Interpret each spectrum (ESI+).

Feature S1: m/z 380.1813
70.0654 -- 1.00 <C4H8N+>
98.0599 -- 0.03
116.0708 -- 0.02
120.0655 -- 0.03
136.0757 -- 0.41 <C8H10NO+>
147.0442 -- 0.03
199.1077 -- 0.07 <C9H15N2O3+>
217.1184 -- 0.76 <C9H17N2O4+>
218.1221 -- 0.03
233.1285 -- 0.15 <C13H17N2O2+>
261.1230 -- 0.10 <C14H17N2O3+>
293.1126 -- 0.03
362.1713 -- 0.03
380.1819 -- 0.08 <C18H26N3O6+ (precursor)>
Ion C18H26N3O6+, likely [M+H]+ of C18H25N3O6; structure open. (p = 0.96). RT 0.7 min.
Candidates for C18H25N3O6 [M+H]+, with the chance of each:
Tyr-Pro-Thr, CC(O)C(NC(=O)C1CCCN1C(=O)C(N)Cc1ccc(O)cc1)C(=O)O, p=0.49
Thr-Pro-Tyr, CC(O)C(N)C(=O)N1CCCC1C(=O)NC(Cc1ccc(O)cc1)C(=O)O, p=0.04
other, p=0.47

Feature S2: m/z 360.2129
70.0655 -- 0.07 <C4H8N+>
72.0810 -- 0.71 <C4H10N+>
84.0445 -- 0.04 <C4H6NO+>
84.0808 -- 0.04 <C5H10N+>
86.0965 -- 1.00 <C5H12N+>
87.0997 -- 0.03
130.0497 -- 0.04 <C5H8NO3+>
138.0550 -- 0.04
148.0603 -- 0.22 <C5H10NO4+>
185.1648 -- 0.85 <C10H21N2O+>
186.1679 -- 0.05
213.1597 -- 0.27 <C11H21N2O2+>
261.1439 -- 0.12 <C11H21N2O5+ (C5H9NO lost)>
311.1598 -- 0.03
Ion C16H30N3O6+, likely [M+H]+ of C16H29N3O6; structure open. Likely class: Polypeptides. (p = 0.96). RT 0.7 min.
Candidates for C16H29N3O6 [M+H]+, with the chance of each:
Ile-Val-Glu, CCC(C)C(N)C(=O)NC(C(=O)NC(CCC(=O)O)C(=O)O)C(C)C, p=0.48
Leu-Val-Glu, CC(C)CC(N)C(=O)NC(C(=O)NC(CCC(=O)O)C(=O)O)C(C)C, p=0.06
Val-Ile-Glu, CCC(C)C(NC(=O)C(N)C(C)C)C(=O)NC(CCC(=O)O)C(=O)O, p=0.04
other, p=0.42

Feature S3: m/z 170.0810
70.0655 -- 0.17 <C4H8N+>
72.0446 -- 0.16 <C3H6NO+ (C5H6O2 lost)>
88.9686 -- 0.17
89.0710 -- 0.21
96.0807 -- 0.16 <C6H10N+ (C2H2O3 lost)>
110.0601 -- 0.74 <C6H8NO+ (C2H4O2 lost)>
111.0441 -- 0.45 <C6H7O2+ (C2H5NO lost)>
124.0757 -- 1.00 <C7H10NO+ (CH2O2 lost)>
128.9507 -- 0.88
134.0598 -- 0.18 <C8H8NO+ (2 H2O lost)>
139.0374 -- 0.16
146.9614 -- 0.65
152.0706 -- 0.87 <C8H10NO2+ (H2O lost)>
170.0811 -- 0.98 <C8H12NO3+ (precursor)>
Ion formula C8H12NO3+; adduct and structure open. (p = 0.97). RT 0.8 min.

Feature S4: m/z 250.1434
70.0653 -- 0.02
72.0810 -- 0.27 <C4H10N+>
112.0754 -- 0.03
114.0913 -- 0.04 <C6H12NO+>
120.0808 -- 0.02
137.0596 -- 1.00 <C8H9O2+>
138.0522 -- 0.11
138.0631 -- 0.05
154.0838 -- 0.10
163.0383 -- 0.02
179.0701 -- 0.32 <C10H11O3+ (C4H9N lost)>
250.1436 -- 0.80 <C14H20NO3+ (precursor)>
Ion formula C14H20NO3+; adduct and structure open. Likely class: Phenols. (p = 0.99). RT 0.9 min.

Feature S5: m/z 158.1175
70.0654 -- 0.27 <C4H8N+ (C4H8O2 lost)>
71.0494 -- 0.26 <C4H7O+ (C4H9NO lost)>
72.0810 -- 0.50 <C4H10N+ (C4H6O2 lost)>
86.0601 -- 0.43 <C4H8NO+ (C4H8O lost)>
87.0679 -- 0.43
88.0759 -- 0.12 <C4H10NO+ (C4H6O lost)>
95.0856 -- 0.09 <C7H11+ (CH5NO2 lost)>
96.0806 -- 0.08 <C6H10N+ (C2H6O2 lost)>
98.0964 -- 1.00 <C6H12N+ (C2H4O2 lost)>
112.0757 -- 0.45 <C6H10NO+ (C2H6O lost)>
129.1023 -- 0.14
130.0651 -- 0.14
140.1069 -- 0.35 <C8H14NO+ (H2O lost)>
158.1175 -- 0.56 <C8H16NO2+ (precursor)>
Ion C8H16NO2+, likely [M+H]+ of C8H15NO2; structure open. (p = 0.74). RT 0.8 min.

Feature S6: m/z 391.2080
70.0654 -- 0.46 <C4H8N+>
81.0336 -- 0.11 <C5H5O+>
84.0809 -- 0.12 <C5H10N+>
86.0965 -- 0.07 <C5H12N+>
178.0863 -- 0.06 <C10H12NO2+>
196.0965 -- 0.15 <C10H14NO3+>
214.1074 -- 0.18 <C10H16NO4+>
229.1547 -- 0.18 <C11H21N2O3+>
232.1178 -- 0.09 <C10H18NO5+>
258.1330 -- 0.04 <C12H20NO5+>
307.1634 -- 0.05
355.1864 -- 1.00 <C17H27N2O6+ (2 H2O lost)>
356.1898 -- 0.12
373.1960 -- 0.14 <C17H29N2O7+ (H2O lost)>
Ion C17H31N2O8+, likely [M+H]+ of C17H30N2O8; structure open. Likely class: Carboxylic acids and derivatives. (p = 0.97). RT 0.7 min.
Candidates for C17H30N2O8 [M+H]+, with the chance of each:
CC(C)CC(NC(=O)C1CCCN1CC(=O)C(O)C(O)C(O)CO)C(=O)O (in silico), p=0.06
CCC(C)C(NC(=O)C1CCCN1CC(=O)C(O)C(O)C(O)CO)C(=O)O (in silico), p=0.05
other, p=0.89

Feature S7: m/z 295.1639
58.0656 -- 0.06 <C3H8N+>
60.0812 -- 0.24 <C3H10N+>
72.0810 -- 0.03 <C4H10N+>
84.0809 -- 0.05 <C5H10N+>
107.0490 -- 0.05 <C7H7O+>
136.0759 -- 0.03 <C8H10NO+>
162.0913 -- 0.06 <C10H12NO+>
165.0547 -- 0.04 <C9H9O3+>
190.0859 -- 0.05 <C11H12NO2+>
207.1104 -- 0.11
208.0963 -- 0.06 <C11H14NO3+ (C4H9NO lost)>
236.1273 -- 0.04 <C13H18NO3+ (C2H5NO lost)>
249.1586 -- 0.04 <C14H21N2O2+ (CH2O2 lost)>
295.1654 -- 1.00 <C15H23N2O4+ (precursor)>
Ion C15H23N2O4+, likely [M]+ of C15H23N2O4; structure open. (p = 0.91). RT 0.7 min.
Candidates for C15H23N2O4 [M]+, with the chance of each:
CC(C(=O)NC(Cc1ccc(O)cc1)C(=O)O)[N+](C)(C)C (in silico), p=0.22
other, p=0.78

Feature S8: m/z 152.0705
58.0655 -- 0.23
59.0733 -- 0.28
70.9422 -- 0.31
79.0543 -- 0.15 <C6H7+ (C2H3NO2 lost)>
88.9524 -- 0.12
107.0491 -- 0.21 <C7H7O+ (CH3NO lost)>
110.0599 -- 0.13 <C6H8NO+ (C2H2O lost)>
111.0440 -- 0.66 <C6H7O2+ (C2H3N lost)>
111.9681 -- 0.45
124.0756 -- 1.00 <C7H10NO+ (CO lost)>
125.0599 -- 0.38 <C7H9O2+ (HCN lost)>
129.9790 -- 0.21
134.0598 -- 0.21 <C8H8NO+ (H2O lost)>
152.0706 -- 0.85 <C8H10NO2+ (precursor)>
Ion formula C8H10NO2+; adduct and structure open. (p = 0.99). RT 0.9 min.

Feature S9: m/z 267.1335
70.0653 -- 0.07 <C4H8N+>
81.0336 -- 0.06 <C5H5O+>
84.0809 -- 0.11 <C5H10N+>
86.0964 -- 0.07 <C5H12N+>
87.0441 -- 0.07 <C4H7O2+>
108.0443 -- 0.17 <C6H6NO+>
122.0712 -- 0.06
123.0439 -- 0.05 <C7H7O2+>
136.0619 -- 0.06
150.0552 -- 0.05 <C8H8NO2+>
153.0658 -- 0.05 <C7H9N2O2+>
181.0971 -- 0.12 <C9H13N2O2+ (C4H6O2 lost)>
221.1287 -- 0.24 <C12H17N2O2+ (CH2O2 lost)>
267.1338 -- 1.00 <C13H19N2O4+ (precursor)>
Ion C13H19N2O4+, likely [M+H]+ of C13H18N2O4; structure open. (p = 0.94). RT 0.6 min.

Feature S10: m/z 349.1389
70.0654 -- 1.00 <C4H8N+>
84.0809 -- 0.46 <C5H10N+>
130.0652 -- 0.29 <C9H8N+>
141.1019 -- 0.35 <C7H13N2O+>
144.0816 -- 0.31 <C10H10N+>
146.0604 -- 0.32 <C9H8NO+>
156.0810 -- 0.30 <C11H10N+>
169.0969 -- 0.29 <C8H13N2O2+>
188.0703 -- 0.44 <C11H10NO2+>
220.1335 -- 0.33 <C13H18NO2+>
229.0969 -- 0.50 <C13H13N2O2+>
279.1325 -- 0.30 <C14H19N2O4+ (C3H2O2 lost)>
332.1121 -- 0.39 <C17H18NO6+ (NH3 lost)>
349.1394 -- 0.22 <C17H21N2O6+ (precursor)>
Ion formula C17H21N2O6+; adduct and structure open. (p = 0.99). RT 0.8 min.

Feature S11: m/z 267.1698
72.0810 -- 0.84 <C4H10N+>
89.1073 -- 0.04
114.0912 -- 0.02
137.0596 -- 0.71 <C8H9O2+>
138.0629 -- 0.02
179.0701 -- 0.25 <C10H11O3+ (C4H12N2 lost)>
250.1435 -- 1.00 <C14H20NO3+ (NH3 lost)>
251.1469 -- 0.06
267.1699 -- 0.54 <C14H23N2O3+ (precursor)>
Ion formula C14H23N2O3+; adduct and structure open. Likely class: Phenols. (p = 1.00). RT 0.9 min.

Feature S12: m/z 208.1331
58.0655 -- 0.03 <C3H8N+>
60.0812 -- 0.16 <C3H10N+>
70.0655 -- 0.11 <C4H8N+>
84.0444 -- 0.04 <C4H6NO+>
84.9598 -- 0.06
103.0541 -- 0.19 <C8H7+>
107.0491 -- 0.15 <C7H7O+>
131.0490 -- 0.38 <C9H7O+ (C3H11NO lost)>
149.0598 -- 0.15 <C9H9O2+ (C3H9N lost)>
149.1075 -- 0.04
162.0546 -- 0.13
181.0972 -- 0.06
191.1176 -- 0.07
208.1331 -- 1.00 <C12H18NO2+ (precursor)>
Ion formula C12H18NO2+; adduct and structure open. (p = 1.00). RT 0.6 min.

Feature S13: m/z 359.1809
58.0655 -- 0.56 <C3H8N+>
70.0654 -- 0.54 <C4H8N+>
81.0337 -- 0.31 <C5H5O+>
84.0444 -- 0.26 <C4H6NO+>
86.0965 -- 0.95 <C5H12N+>
110.0600 -- 0.57 <C6H8NO+>
130.0499 -- 0.27 <C5H8NO3+>
132.1018 -- 0.51 <C6H14NO2+>
136.0393 -- 0.69 <C7H6NO2+>
138.0547 -- 0.26 <C7H8NO2+>
147.0763 -- 0.45 <C5H11N2O3+>
184.0603 -- 0.47 <C8H10NO4+>
215.1393 -- 0.40 <C10H19N2O3+>
311.1596 -- 1.00 <C15H23N2O5+ (CH4O2 lost)>
Ion C16H27N2O7+, likely [M+H]+ of C16H26N2O7; structure open. (p = 0.71). RT 0.6 min.

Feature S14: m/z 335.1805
70.0653 -- 0.31 <C4H8N+>
84.0809 -- 0.20 <C5H10N+>
86.0966 -- 0.19 <C5H12N+>
100.0757 -- 0.48 <C5H10NO+>
130.0862 -- 1.00 <C6H12NO2+>
132.1017 -- 0.20 <C6H14NO2+>
158.0808 -- 0.43 <C7H12NO3+>
176.0918 -- 0.91 <C7H14NO4+>
259.1650 -- 0.22 <C12H23N2O4+ (C2H4O3 lost)>
271.1649 -- 0.21 <C13H23N2O4+ (CH2O2 + H2O lost)>
272.0907 -- 0.13
289.1192 -- 0.51
317.1130 -- 0.42
335.1808 -- 0.36 <C14H27N2O7+ (precursor)>
Ion C14H27N2O7+, likely [M+H]+ of C14H26N2O7; structure open. Likely class: Carboxylic acids and derivatives. (p = 0.94). RT 0.8 min.

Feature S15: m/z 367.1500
70.0654 -- 0.36 <C4H8N+>
110.0712 -- 0.73
130.0651 -- 0.25 <C9H8N+>
144.0806 -- 0.29 <C10H10N+>
146.0598 -- 0.49 <C9H8NO+>
156.0806 -- 0.38 <C11H10N+>
188.0705 -- 1.00 <C11H10NO2+>
190.0617 -- 0.37 <C11H10O3+•>
223.1558 -- 0.36 <C13H21NO2+•>
229.0972 -- 0.91 <C13H13N2O2+>
251.1501 -- 0.25
276.1230 -- 0.25 <C15H18NO4+ (C2H5NO3 lost)>
332.1122 -- 0.51 <C17H18NO6+ (H2O + NH3 lost)>
349.1387 -- 0.32 <C17H21N2O6+ (H2O lost)>
Ion C17H23N2O7+, likely [M+H]+ of C17H22N2O7; structure open. (p = 0.94). RT 0.8 min.
Candidates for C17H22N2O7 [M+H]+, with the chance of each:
1-beta-D-Glucopyranosyl-L-tryptophan, NC(Cc1cn(C2OC(CO)C(O)C(O)C2O)c2ccccc12)C(=O)O, p=0.09
Tryptophan 2-C-mannoside, NC(Cc1c(C2OC(CO)C(O)C(O)C2O)[nH]c2ccccc12)C(=O)O, p=0.06
other, p=0.85

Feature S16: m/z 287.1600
70.0655 -- 0.18 <C4H8N+>
72.0808 -- 0.05 <C4H10N+>
84.0809 -- 1.00 <C5H10N+>
86.0965 -- 0.16 <C5H12N+>
129.1023 -- 0.09 <C6H13N2O+>
130.0863 -- 0.67 <C6H12NO2+>
147.1128 -- 0.37 <C6H15N2O2+>
173.0920 -- 0.13 <C7H13N2O3+>
178.1221 -- 0.03
205.1331 -- 0.10 <C12H17N2O+ (CH6O4 lost)>
223.1442 -- 0.08 <C12H19N2O2+ (CH2O2 + H2O lost)>
251.1391 -- 0.08 <C13H19N2O3+ (2 H2O lost)>
269.1487 -- 0.05 <C13H21N2O4+ (H2O lost)>
287.1584 -- 0.06 <C13H23N2O5+ (precursor)>
Ion C13H23N2O5+, likely [M+H]+ of C13H22N2O5; structure open. Likely class: Carboxylic acids and derivatives. (p = 0.74). RT 0.8 min.

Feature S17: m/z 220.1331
55.0547 -- 0.02
72.0810 -- 0.33 <C4H10N+>
90.0549 -- 0.02
107.0489 -- 0.05 <C7H7O+>
121.0647 -- 0.37 <C8H9O+ (C5H9NO lost)>
149.0597 -- 1.00 <C9H9O2+ (C4H9N lost)>
150.0631 -- 0.03
220.1333 -- 0.92 <C13H18NO2+ (precursor)>
Ion formula C13H18NO2+; adduct and structure open. (p = 1.00). RT 0.9 min.

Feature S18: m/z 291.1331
58.0656 -- 0.04 <C3H8N+>
60.0813 -- 0.04 <C3H10N+>
84.0809 -- 0.10 <C5H10N+>
86.0601 -- 0.48 <C4H8NO+>
86.0964 -- 0.08 <C5H12N+>
102.0548 -- 0.07 <C4H8NO2+>
102.0912 -- 0.04 <C5H12NO+>
114.0549 -- 0.26 <C5H8NO2+>
132.0655 -- 0.40 <C5H10NO3+>
132.1016 -- 0.05 <C6H14NO2+>
162.0551 -- 0.05 <C9H8NO2+>
204.0656 -- 0.05 <C11H10NO3+ (C4H9NO lost)>
245.1494 -- 0.05
291.1330 -- 1.00 <C15H19N2O4+ (precursor)>
Ion formula C15H19N2O4+; adduct and structure open. (p = 0.98). RT 0.7 min.
Candidates, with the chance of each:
2-(butanoylamino)-3-(5-hydroxy-1H-indol-3-yl)propanoic acid, CCCC(=O)NC(Cc1c[nH]c2ccc(O)cc12)C(=O)O as [M+H]+, p=0.07
C[N+](C)(C)CC(O)CC(=O)N1C(=O)c2ccccc2C1=O as [M]+ (in silico), p=0.06
other, p=0.87

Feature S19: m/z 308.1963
84.0809 -- 0.03 <C5H10N+>
86.0965 -- 0.03 <C5H12N+>
88.0394 -- 0.03 <C3H6NO2+>
132.0807 -- 0.06 <C9H10N+>
137.1073 -- 0.19 <C8H13N2+>
146.0600 -- 0.05 <C9H8NO+>
178.0710 -- 0.06
188.0705 -- 0.11
220.1806 -- 0.02 <C13H22N3+ (C3H4O3 lost)>
221.1651 -- 0.06 <C13H21N2O+ (C3H5NO2 lost)>
262.1906 -- 0.03 <C15H24N3O+ (CH2O2 lost)>
264.2068 -- 0.14 <C15H26N3O+ (CO2 lost)>
266.1862 -- 0.09 <C14H24N3O2+ (C2H2O lost)>
308.1965 -- 1.00 <C16H26N3O3+ (precursor)>
Ion C16H26N3O3+, likely [M+H]+ of C16H25N3O3; structure open. (p = 0.73). RT 0.8 min.

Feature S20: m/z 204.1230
69.0702 -- 0.30 <C5H9+>
70.0654 -- 0.09 <C4H8N+>
84.0445 -- 0.15 <C4H6NO+>
86.0965 -- 0.49 <C5H12N+>
100.0393 -- 1.00 <C4H6NO2+>
101.0231 -- 0.09 <C4H5O3+>
126.0549 -- 0.21 <C6H8NO2+ (C3H10O2 lost)>
132.1019 -- 0.12 <C6H14NO2+ (C3H4O2 lost)>
138.0549 -- 0.11 <C7H8NO2+ (C2H10O2 lost)>
146.0600 -- 0.29
162.0548 -- 0.15
168.1016 -- 0.11 <C9H14NO2+ (2 H2O lost)>
186.1125 -- 0.61 <C9H16NO3+ (H2O lost)>
188.0706 -- 0.36
Ion formula C9H18NO4+; adduct and structure open. (p = 1.00). RT 0.7 min.

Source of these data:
Sample origin: Homo sapiens
Instrument: Q Exactive
Preparation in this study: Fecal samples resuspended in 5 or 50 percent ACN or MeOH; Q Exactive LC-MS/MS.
Sample metadata: material: feces; extract: 5% acetonitrile
Title: Fecal characterization test dataset
Accession: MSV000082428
